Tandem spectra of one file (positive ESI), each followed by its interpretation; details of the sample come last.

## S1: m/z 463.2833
95.0817 (int. 6)
98.9820 (int. 12)
127.0162 (int. 14) (C2H8O4P+)
155.0112 (int. 16) (C3H8O5P+)
163.1495 (int. 6) (C12H19+)
183.0417 (int. 60) (C5H12O5P+)
184.0457 (int. 7)
201.0529 (int. 12)
263.2382 (int. 7) (C18H31O+)
337.2732 (int. 100) (C21H37O3+)
338.2788 (int. 16)
339.2860 (int. 6)
401.1345 (int. 7)
445.2754 (int. 17) (C23H42O6P+ loss of H2O)
Interpretation: Ion C23H44O7P+, likely [M+H]+ of C23H43O7P; structure open. tR 8.2 min.
Chance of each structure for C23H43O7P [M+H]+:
- CCCCCC=CCC=CCCCCCCCC(=O)OCC(O)COP(=O)(O)OCC, p=0.50
- CCCCCC=CCC=CCCCCCCCC(=O)OC(CO)COP(=O)(O)OCC (in silico), p=0.03
- none of these, p=0.47

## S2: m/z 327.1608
155.0880 (int. 3)
185.0606 (int. 3) (C12H9O2+)
217.0509 (int. 5) (C12H9O4+)
229.0487 (int. 3) (C13H9O4+ loss of C7H14)
239.0716 (int. 8) (C15H11O3+ loss of C5H12O)
240.0758 (int. 3)
241.0463 (int. 4)
255.0620 (int. 2)
259.0974 (int. 3) (C15H15O4+ loss of C5H8)
271.0659 (int. 2)
271.0943 (int. 14) (C16H15O4+ loss of C4H8)
285.1113 (int. 12) (C17H17O4+ loss of C3H6)
297.1136 (int. 9) (C18H17O4+ loss of C2H6)
327.1591 (int. 100) (C20H23O4+ precursor)
Interpretation: Ion C20H23O4+, likely [M+H]+ of C20H22O4; structure open. tR 8.5 min.
Chance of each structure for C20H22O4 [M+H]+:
- Dentatin, C=CC(C)(C)c1c2c(c(OC)c3ccc(=O)oc13)C=CC(C)(C)O2, p=0.15
- C=CC(C)(C)c1c(OC)c2c(c3ccc(=O)oc13)OC(C)(C)C=C2, p=0.15
- none of these, p=0.70

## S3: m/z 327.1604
203.0321 (int. 5)
213.0545 (int. 5) (C13H9O3+)
239.0705 (int. 14) (C15H11O3+ loss of C5H12O)
240.0746 (int. 6)
241.0504 (int. 10) (C14H9O4+ loss of C6H14)
253.0874 (int. 6) (C16H13O3+ loss of C4H10O)
255.0680 (int. 5)
259.0984 (int. 7) (C15H15O4+ loss of C5H8)
271.0981 (int. 19) (C16H15O4+ loss of C4H8)
285.1107 (int. 9) (C17H17O4+ loss of C3H6)
297.1095 (int. 18)
298.1211 (int. 4)
324.1142 (int. 4)
327.1595 (int. 100) (C20H23O4+ precursor)
Interpretation: Ion C20H23O4+, likely [M+H]+ of C20H22O4; structure open. tR 8.5 min.
Chance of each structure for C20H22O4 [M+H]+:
- Dentatin, C=CC(C)(C)c1c2c(c(OC)c3ccc(=O)oc13)C=CC(C)(C)O2, p=0.15
- C=CC(C)(C)c1c(OC)c2c(c3ccc(=O)oc13)OC(C)(C)C=C2, p=0.15
- none of these, p=0.70

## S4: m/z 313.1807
131.0853 (int. 4) (C10H11+)
145.0650 (int. 4) (C10H9O+)
161.0615 (int. 8)
173.0587 (int. 9) (C11H9O2+)
187.0772 (int. 5) (C12H11O2+)
189.0552 (int. 57) (C11H9O3+)
201.0557 (int. 8) (C12H9O3+)
213.0527 (int. 4)
215.0693 (int. 28) (C13H11O3+ loss of C7H14)
227.0744 (int. 4)
257.1174 (int. 33) (C16H17O3+ loss of C4H8)
258.1185 (int. 9)
297.2089 (int. 4)
313.1799 (int. 100) (C20H25O3+ precursor)
Interpretation: Ion C20H25O3+, likely [M+H]+ of C20H24O3; structure open. tR 8.6 min.

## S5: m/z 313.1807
161.0619 (int. 2)
173.0624 (int. 7)
189.0546 (int. 24) (C11H9O3+)
201.0550 (int. 7) (C12H9O3+)
213.0526 (int. 3)
215.0692 (int. 11) (C13H11O3+ loss of C7H14)
216.0737 (int. 2)
227.1054 (int. 3) (C15H15O2+ loss of C5H10O)
228.1069 (int. 2)
257.1181 (int. 49) (C16H17O3+ loss of C4H8)
279.1897 (int. 2)
297.1982 (int. 4)
298.6982 (int. 3)
313.1807 (int. 100) (C20H25O3+ precursor)
Interpretation: Ion C20H25O3+, likely [M+H]+ of C20H24O3; structure open. tR 8.6 min.

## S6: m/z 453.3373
119.0842 (int. 14) (C9H11+)
123.1166 (int. 13) (C9H15+)
145.1000 (int. 23) (C11H13+)
189.1635 (int. 11) (C14H21+)
201.1604 (int. 17)
211.1460 (int. 15)
229.0903 (int. 11)
313.2551 (int. 11) (C22H33O+)
363.2686 (int. 29) (C26H35O+ loss of C4H10O2)
381.2776 (int. 100) (C26H37O2+ loss of C4H8O)
382.2813 (int. 18)
435.3260 (int. 38) (C30H43O2+ loss of H2O)
436.3325 (int. 14)
453.3359 (int. 55) (C30H45O3+ precursor)
Interpretation: Composition C30H45O3+; not identified further. tR 8.7 min.

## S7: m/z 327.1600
203.0377 (int. 4)
211.0789 (int. 7)
225.0942 (int. 3)
228.0786 (int. 4)
239.0724 (int. 14) (C15H11O3+ loss of C5H12O)
253.0869 (int. 6) (C16H13O3+ loss of C4H10O)
255.0672 (int. 5) (C15H11O4+ loss of C5H12)
259.1007 (int. 6)
271.0973 (int. 19) (C16H15O4+ loss of C4H8)
281.1166 (int. 3) (C18H17O3+ loss of C2H6O)
285.1116 (int. 9) (C17H17O4+ loss of C3H6)
286.1171 (int. 4)
297.1144 (int. 17) (C18H17O4+ loss of C2H6)
327.1591 (int. 100) (C20H23O4+ precursor)
Interpretation: Ion C20H23O4+, likely [M+H]+ of C20H22O4; structure open. tR 9.1 min.
Chance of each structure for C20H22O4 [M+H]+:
- Dentatin, C=CC(C)(C)c1c2c(c(OC)c3ccc(=O)oc13)C=CC(C)(C)O2, p=0.15
- C=CC(C)(C)c1c(OC)c2c(c3ccc(=O)oc13)OC(C)(C)C=C2, p=0.15
- none of these, p=0.70

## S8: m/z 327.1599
155.0865 (int. 4) (C12H11+)
191.0379 (int. 3)
211.0725 (int. 5)
229.0515 (int. 4) (C13H9O4+ loss of C7H14)
239.0706 (int. 23) (C15H11O3+ loss of C5H12O)
241.0502 (int. 7) (C14H9O4+ loss of C6H14)
253.0844 (int. 5) (C16H13O3+ loss of C4H10O)
255.0664 (int. 6) (C15H11O4+ loss of C5H12)
259.0988 (int. 5) (C15H15O4+ loss of C5H8)
271.0984 (int. 25) (C16H15O4+ loss of C4H8)
285.1175 (int. 12)
295.6931 (int. 4)
297.1116 (int. 15) (C18H17O4+ loss of C2H6)
327.1599 (int. 100) (C20H23O4+ precursor)
Interpretation: Ion C20H23O4+, likely [M+H]+ of C20H22O4; structure open. tR 9.1 min.
Chance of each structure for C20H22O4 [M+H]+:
- Dentatin, C=CC(C)(C)c1c2c(c(OC)c3ccc(=O)oc13)C=CC(C)(C)O2, p=0.15
- C=CC(C)(C)c1c(OC)c2c(c3ccc(=O)oc13)OC(C)(C)C=C2, p=0.15
- none of these, p=0.70

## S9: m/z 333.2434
81.0699 (int. 11) (C6H9+)
95.0852 (int. 12) (C7H11+)
109.1015 (int. 14) (C8H13+)
121.1023 (int. 3) (C9H13+)
123.1171 (int. 11) (C9H15+)
131.0853 (int. 2) (C10H11+)
137.1331 (int. 6) (C10H17+)
163.1489 (int. 2) (C12H19+)
277.1816 (int. 3) (C17H25O3+ loss of C4H8)
289.2496 (int. 2)
297.2178 (int. 2)
315.2322 (int. 6) (C21H31O2+ loss of H2O)
316.2375 (int. 2)
333.2437 (int. 100) (C21H33O3+ precursor)
Interpretation: Composition C21H33O3+; not identified further. tR 9.1 min.

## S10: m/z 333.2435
81.0697 (int. 10) (C6H9+)
95.0859 (int. 12) (C7H11+)
109.1010 (int. 14) (C8H13+)
121.1022 (int. 2) (C9H13+)
123.1178 (int. 12) (C9H15+)
135.1174 (int. 4) (C10H15+)
137.1322 (int. 6) (C10H17+)
145.1021 (int. 2) (C11H13+)
241.1983 (int. 2)
277.1805 (int. 3) (C17H25O3+ loss of C4H8)
297.2175 (int. 3)
315.2306 (int. 9) (C21H31O2+ loss of H2O)
316.2319 (int. 3)
333.2444 (int. 100) (C21H33O3+ precursor)
Interpretation: Composition C21H33O3+; not identified further. tR 9.2 min.

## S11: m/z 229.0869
131.0476 (int. 2)
145.0652 (int. 2) (C10H9O+ loss of C4H4O2)
147.0454 (int. 2) (C9H7O2+ loss of C5H6O)
173.0597 (int. 2) (C11H9O2+ loss of C3H4O)
175.0406 (int. 14) (C10H7O3+ loss of C4H6)
176.0424 (int. 3)
186.0691 (int. 2)
187.0391 (int. 6) (C11H7O3+ loss of C3H6)
187.0770 (int. 3) (C12H11O2+ loss of C2H2O)
202.0655 (int. 2)
213.0557 (int. 5) (C13H9O3+ loss of CH4)
214.0621 (int. 5)
218.0994 (int. 2)
229.0868 (int. 100) (C14H13O3+ precursor)
Interpretation: Composition C14H13O3+; not identified further. tR 9.3 min.

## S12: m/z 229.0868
131.0492 (int. 4) (C9H7O+ loss of C5H6O2)
145.0661 (int. 1) (C10H9O+ loss of C4H4O2)
155.0869 (int. 1) (C12H11+ loss of C2H2O3)
159.0429 (int. 4) (C10H7O2+ loss of C4H6O)
175.0392 (int. 11) (C10H7O3+ loss of C4H6)
176.0411 (int. 2)
187.0397 (int. 7) (C11H7O3+ loss of C3H6)
187.0795 (int. 2)
201.0552 (int. 1) (C12H9O3+ loss of C2H4)
211.0745 (int. 3) (C14H11O2+ loss of H2O)
213.0576 (int. 4)
214.0639 (int. 5)
227.0682 (int. 2)
229.0869 (int. 100) (C14H13O3+ precursor)
Interpretation: Composition C14H13O3+; not identified further. tR 9.3 min.

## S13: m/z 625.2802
175.0387 (int. 7) (C10H7O3+)
187.0383 (int. 4) (C11H7O3+)
203.0710 (int. 70) (C12H11O3+)
204.0755 (int. 7)
245.0826 (int. 17) (C14H13O4+)
257.0810 (int. 14) (C15H13O4+)
271.0963 (int. 12) (C16H15O4+)
313.1441 (int. 100) (C19H21O4+)
314.1470 (int. 19)
325.1431 (int. 13) (C20H21O4+)
381.2065 (int. 51) (C24H29O4+)
382.2093 (int. 12)
401.2639 (int. 4)
557.2172 (int. 15) (C33H33O8+ loss of C5H8)
Interpretation: Composition C38H41O8+; not identified further. tR 9.6 min.

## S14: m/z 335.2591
81.0705 (int. 9) (C6H9+)
83.0851 (int. 5) (C6H11+)
95.0858 (int. 12) (C7H11+)
97.1010 (int. 11) (C7H13+)
109.1010 (int. 8) (C8H13+)
111.1183 (int. 7) (C8H15+)
123.1161 (int. 8) (C9H15+)
271.2432 (int. 9) (C20H31+ loss of CH2O2 + H2O)
289.2539 (int. 15) (C20H33O+ loss of CH2O2)
291.2748 (int. 7)
299.2368 (int. 12) (C21H31O+ loss of 2 H2O)
317.2478 (int. 57) (C21H33O2+ loss of H2O)
318.2522 (int. 10)
335.2599 (int. 100) (C21H35O3+ precursor)
Interpretation: Composition C21H35O3+; not identified further. tR 9.7 min.

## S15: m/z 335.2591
81.0699 (int. 8) (C6H9+)
95.0852 (int. 11) (C7H11+)
97.1002 (int. 6) (C7H13+)
109.1014 (int. 15) (C8H13+)
123.1178 (int. 6) (C9H15+)
127.0396 (int. 6) (C6H7O3+)
135.1173 (int. 6) (C10H15+)
271.2424 (int. 8) (C20H31+ loss of CH2O2 + H2O)
289.2527 (int. 15) (C20H33O+ loss of CH2O2)
291.2685 (int. 8) (C20H35O+ loss of CO2)
299.2385 (int. 15) (C21H31O+ loss of 2 H2O)
317.2491 (int. 84) (C21H33O2+ loss of H2O)
318.2508 (int. 9)
335.2585 (int. 100) (C21H35O3+ precursor)
Interpretation: Composition C21H35O3+; not identified further. tR 9.7 min.

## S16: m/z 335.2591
81.0698 (int. 11) (C6H9+)
95.0854 (int. 12) (C7H11+)
97.1016 (int. 10) (C7H13+)
109.1012 (int. 12) (C8H13+)
111.1173 (int. 8) (C8H15+)
123.1171 (int. 11) (C9H15+)
135.1160 (int. 7) (C10H15+)
271.2451 (int. 15)
289.2530 (int. 14) (C20H33O+ loss of CH2O2)
291.2690 (int. 10) (C20H35O+ loss of CO2)
299.2384 (int. 11) (C21H31O+ loss of 2 H2O)
317.2486 (int. 84) (C21H33O2+ loss of H2O)
318.2532 (int. 15)
335.2596 (int. 100) (C21H35O3+ precursor)
Interpretation: Composition C21H35O3+; not identified further. tR 9.7 min.

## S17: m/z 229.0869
131.0503 (int. 1) (C9H7O+ loss of C5H6O2)
145.0680 (int. 1)
147.0449 (int. 1) (C9H7O2+ loss of C5H6O)
159.0477 (int. 3)
175.0392 (int. 15) (C10H7O3+ loss of C4H6)
176.0441 (int. 2)
187.0380 (int. 4) (C11H7O3+ loss of C3H6)
189.0553 (int. 2) (C11H9O3+ loss of C3H4)
201.0583 (int. 3)
201.0930 (int. 2) (C13H13O2+ loss of CO)
211.0712 (int. 1)
213.0578 (int. 5)
214.0613 (int. 2)
229.0872 (int. 100) (C14H13O3+ precursor)
Interpretation: Ion C14H13O3+, likely [M+H]+ of C14H12O3; structure open. tR 9.9 min.
Chance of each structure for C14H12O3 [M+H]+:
- Seselin, CC1(C)C=Cc2c(ccc3ccc(=O)oc23)O1, p=0.10
- Xanthyletin, CC1(C)C=Cc2cc3ccc(=O)oc3cc2O1, p=0.10
- none of these, p=0.80

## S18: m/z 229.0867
131.0492 (int. 1) (C9H7O+ loss of C5H6O2)
155.0872 (int. 1)
159.0430 (int. 4) (C10H7O2+ loss of C4H6O)
175.0393 (int. 11) (C10H7O3+ loss of C4H6)
176.0491 (int. 1)
185.0602 (int. 2) (C12H9O2+ loss of C2H4O)
186.9794 (int. 1)
187.0385 (int. 4) (C11H7O3+ loss of C3H6)
187.0764 (int. 2) (C12H11O2+ loss of C2H2O)
189.0530 (int. 2)
201.0570 (int. 2)
213.0559 (int. 4) (C13H9O3+ loss of CH4)
214.0615 (int. 6)
229.0868 (int. 100) (C14H13O3+ precursor)
Interpretation: Composition C14H13O3+; not identified further. tR 9.9 min.

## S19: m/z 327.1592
172.8635 (int. 4)
189.0603 (int. 4)
211.0780 (int. 5)
227.0697 (int. 4) (C14H11O3+)
239.0724 (int. 20) (C15H11O3+ loss of C5H12O)
256.0743 (int. 4)
259.0979 (int. 9) (C15H15O4+ loss of C5H8)
267.1015 (int. 4) (C17H15O3+ loss of C3H8O)
271.0979 (int. 19) (C16H15O4+ loss of C4H8)
272.0974 (int. 5)
285.1115 (int. 7) (C17H17O4+ loss of C3H6)
297.1151 (int. 14) (C18H17O4+ loss of C2H6)
298.1136 (int. 4)
327.1595 (int. 100) (C20H23O4+ precursor)
Interpretation: Composition C20H23O4+; not identified further. tR 10.2 min.
Chance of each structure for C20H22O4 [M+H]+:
- COc1cc(C=Cc2cc(O)c(CC=C(C)C)c(O)c2)ccc1O, p=0.10
- COc1ccc(C=Cc2cc(O)c(CC=C(C)C)c(O)c2)cc1O, p=0.07
- Dentatin, C=CC(C)(C)c1c2c(c(OC)c3ccc(=O)oc13)C=CC(C)(C)O2, p=0.03
- none of these, p=0.80

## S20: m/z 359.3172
81.0699 (int. 6) (C6H9+)
83.0859 (int. 15) (C6H11+)
95.0851 (int. 21) (C7H11+)
123.1165 (int. 8) (C9H15+)
125.1340 (int. 9) (C9H17+)
137.1296 (int. 7)
151.1431 (int. 7)
154.1693 (int. 6)
267.2683 (int. 100) (C18H35O+ loss of C3H8O3)
268.2745 (int. 18)
285.2812 (int. 18) (C18H37O2+ loss of C3H6O2)
341.3071 (int. 89) (C21H41O3+ loss of H2O)
342.3106 (int. 20)
343.3093 (int. 6)
Interpretation: Composition C21H43O4+; not identified further. tR 10.4 min.

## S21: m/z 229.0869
115.0555 (int. 1) (C9H7+)
131.0493 (int. 1) (C9H7O+ loss of C5H6O2)
147.0426 (int. 1)
159.0449 (int. 6) (C10H7O2+ loss of C4H6O)
175.0391 (int. 12) (C10H7O3+ loss of C4H6)
176.0419 (int. 2)
183.0758 (int. 1)
185.0551 (int. 1)
187.0403 (int. 4) (C11H7O3+ loss of C3H6)
188.0454 (int. 1)
201.0558 (int. 2) (C12H9O3+ loss of C2H4)
211.0769 (int. 2) (C14H11O2+ loss of H2O)
213.0565 (int. 4) (C13H9O3+ loss of CH4)
229.0873 (int. 100) (C14H13O3+ precursor)
Interpretation: Composition C14H13O3+; not identified further. tR 10.5 min.

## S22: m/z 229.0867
128.0625 (int. 1)
155.0856 (int. 2) (C12H11+ loss of C2H2O3)
159.0440 (int. 4) (C10H7O2+ loss of C4H6O)
175.0396 (int. 14) (C10H7O3+ loss of C4H6)
176.0459 (int. 1)
187.0391 (int. 7) (C11H7O3+ loss of C3H6)
187.0777 (int. 1)
188.0432 (int. 1)
189.0572 (int. 1)
201.0564 (int. 2) (C12H9O3+ loss of C2H4)
201.0913 (int. 2) (C13H13O2+ loss of CO)
213.0574 (int. 7)
214.0608 (int. 3)
229.0863 (int. 100) (C14H13O3+ precursor)
Interpretation: Ion C14H13O3+, likely [M+H]+ of C14H12O3; structure open. tR 11.0 min.
Chance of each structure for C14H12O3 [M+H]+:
- Seselin, CC1(C)C=Cc2c(ccc3ccc(=O)oc23)O1, p=0.19
- Xanthyletin, CC1(C)C=Cc2cc3ccc(=O)oc3cc2O1, p=0.11
- none of these, p=0.70

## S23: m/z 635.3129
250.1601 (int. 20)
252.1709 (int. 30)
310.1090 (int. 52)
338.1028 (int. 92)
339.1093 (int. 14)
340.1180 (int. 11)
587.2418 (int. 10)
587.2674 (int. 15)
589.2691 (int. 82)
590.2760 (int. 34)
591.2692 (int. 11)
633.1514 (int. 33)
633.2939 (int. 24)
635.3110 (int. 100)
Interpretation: Unknown. tR 11.2 min.

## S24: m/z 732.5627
262.2549 (int. 7) (C18H32N+)
280.2632 (int. 7) (C18H34NO+)
298.2738 (int. 6) (C18H36NO2+)
534.4883 (int. 6) (C34H64NO3+)
552.4984 (int. 21) (C34H66NO4+)
553.5070 (int. 8)
570.5095 (int. 100) (C34H68NO5+)
571.5117 (int. 33)
572.5183 (int. 7)
732.5653 (int. 5) (C40H78NO10+ precursor)
Interpretation: Ion C40H78NO10+, likely [M+H]+ of C40H77NO10; structure open. tR 11.3 min.

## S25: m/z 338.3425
83.0854 (int. 3) (C6H11+)
95.0852 (int. 2) (C7H11+)
97.1014 (int. 3) (C7H13+)
111.1166 (int. 2) (C8H15+)
114.0917 (int. 2) (C6H12NO+)
121.1001 (int. 2) (C9H13+)
128.1076 (int. 2) (C7H14NO+)
135.1181 (int. 2) (C10H15+)
149.1327 (int. 2) (C11H17+)
226.2173 (int. 1) (C14H28NO+)
303.3060 (int. 4) (C22H39+ loss of H2O + NH3)
321.3153 (int. 11) (C22H41O+ loss of NH3)
322.3193 (int. 2)
338.3425 (int. 100) (C22H44NO+ precursor)
Interpretation: [M+H]+ of FA 22:1 amide, C22H43NO; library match, given at the level the spectrum supports. tR 11.4 min.

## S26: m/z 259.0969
141.9856 (int. 3)
202.0229 (int. 3)
203.0312 (int. 3)
205.0490 (int. 6) (C11H9O4+ loss of C4H6)
213.0508 (int. 2)
217.0508 (int. 3) (C12H9O4+ loss of C3H6)
217.0899 (int. 4)
227.0685 (int. 8) (C14H11O3+ loss of CH4O)
228.0705 (int. 5)
229.0492 (int. 24) (C13H9O4+ loss of C2H6)
235.9145 (int. 3)
243.0678 (int. 8)
244.0704 (int. 4)
259.0964 (int. 100) (C15H15O4+ precursor)
Interpretation: Composition C15H15O4+; not identified further. tR 11.4 min.
Chance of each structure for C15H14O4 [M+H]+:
- Xanthoxyletin, COc1c2c(cc3oc(=O)ccc13)OC(C)(C)C=C2, p=0.07
- 5-Methoxyseselin, COc1cc2c(c3oc(=O)ccc13)C=CC(C)(C)O2, p=0.05
- Luvangetin, COc1c2c(cc3ccc(=O)oc13)C=CC(C)(C)O2, p=0.03
- none of these, p=0.85

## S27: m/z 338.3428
81.0701 (int. 2) (C6H9+)
83.0859 (int. 3) (C6H11+)
95.0858 (int. 1) (C7H11+)
97.1013 (int. 4) (C7H13+)
111.1167 (int. 2) (C8H15+)
114.0920 (int. 2) (C6H12NO+)
121.1022 (int. 2) (C9H13+)
128.1081 (int. 1) (C7H14NO+)
135.1180 (int. 2) (C10H15+)
149.1332 (int. 2) (C11H17+)
303.3061 (int. 4) (C22H39+ loss of H2O + NH3)
321.3167 (int. 11) (C22H41O+ loss of NH3)
322.3203 (int. 2)
338.3430 (int. 100) (C22H44NO+ precursor)
Interpretation: FA 22:1 amide, C22H43NO, [M+H]+ (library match). tR 11.4 min.

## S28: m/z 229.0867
145.0977 (int. 2)
145.9502 (int. 1)
173.0633 (int. 1)
173.0989 (int. 1)
175.0401 (int. 16) (C10H7O3+ loss of C4H6)
176.0433 (int. 2)
185.0501 (int. 1)
187.0396 (int. 6) (C11H7O3+ loss of C3H6)
201.0543 (int. 2) (C12H9O3+ loss of C2H4)
201.0981 (int. 2)
213.0555 (int. 8) (C13H9O3+ loss of CH4)
214.0623 (int. 2)
227.0782 (int. 1)
229.0864 (int. 100) (C14H13O3+ precursor)
Interpretation: Composition C14H13O3+; not identified further. Class: Coumarins and derivatives. tR 11.5 min.
Chance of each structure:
- Marmesin, CC(C)(O)C1Cc2cc3ccc(=O)oc3cc2O1 as [M+H-H2O]+, p=0.12
- 2-prop-1-en-2-yl-2,3-dihydrofuro[2,3-g]chromen-6-one, C=C(C)C1Cc2cc3oc(=O)ccc3cc2O1 as [M+H]+, p=0.08
- CC1(C)Oc2ccc3ccc(=O)oc3c2CC1O as [M+H-H2O]+, p=0.05
- Aegelinol, CC1(C)Oc2cc3oc(=O)ccc3cc2CC1O as [M+H-H2O]+, p=0.05
- none of these, p=0.70

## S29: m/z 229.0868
129.0709 (int. 2) (C10H9+)
159.0464 (int. 3)
163.9620 (int. 2)
171.0459 (int. 2)
173.0628 (int. 4)
175.0397 (int. 26) (C10H7O3+ loss of C4H6)
186.0675 (int. 2)
187.0387 (int. 11) (C11H7O3+ loss of C3H6)
187.0791 (int. 2)
199.0772 (int. 3) (C13H11O2+ loss of CH2O)
211.0769 (int. 3) (C14H11O2+ loss of H2O)
213.0546 (int. 12) (C13H9O3+ loss of CH4)
214.0648 (int. 3)
229.0865 (int. 100) (C14H13O3+ precursor)
Interpretation: Composition C14H13O3+; not identified further. tR 11.6 min.

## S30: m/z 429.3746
85.1000 (int. 2) (C6H13+)
95.0853 (int. 2) (C7H11+)
109.1021 (int. 2) (C8H13+)
125.0581 (int. 2)
135.1192 (int. 2)
157.1001 (int. 2) (C12H13+)
161.0949 (int. 2) (C11H13O+)
175.1149 (int. 3)
211.1502 (int. 2) (C16H19+)
233.2270 (int. 2) (C17H29+)
393.3507 (int. 2) (C29H45+ loss of 2 H2O)
411.3643 (int. 12) (C29H47O+ loss of H2O)
412.3629 (int. 3)
429.3741 (int. 100) (C29H49O2+ precursor)
Interpretation: Best ion formula, uncertain: C29H49O2+. tR 11.6 min.

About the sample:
Sample origin: Citrus sinensis
Instrument: maXis 4G
Preparation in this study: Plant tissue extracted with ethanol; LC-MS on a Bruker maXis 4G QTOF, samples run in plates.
Run details: strain: Hamlin; material: Roots; hlb disease rating: 1; genotype: rootstock: Swingle
Title: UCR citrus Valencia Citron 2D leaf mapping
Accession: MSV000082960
